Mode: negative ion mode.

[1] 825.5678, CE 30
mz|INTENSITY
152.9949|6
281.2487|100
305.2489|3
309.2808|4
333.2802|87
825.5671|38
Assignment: Lipid: PG 18:1_22:3 (C46H83O10P, [M-H]-). Double-bond positions are not determined. RT 270 s.
Peak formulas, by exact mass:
152.9949 C3H6O5P-
281.2487 C18H33O2-
309.2808 C20H37O2-
333.2802 C22H37O2-
825.5671 precursor

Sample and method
Organism: Homo sapiens
Mass spectrometer: Thermo Q Exactive HF hybrid Orbitrap
Run details: genotype: HADHA mutant; mass range: lowmz; time: 12 days; treatment: fatty acid supplementation; method: reversed phase C18, negative mode; material: iPSC-derived cardiomyocytes
Data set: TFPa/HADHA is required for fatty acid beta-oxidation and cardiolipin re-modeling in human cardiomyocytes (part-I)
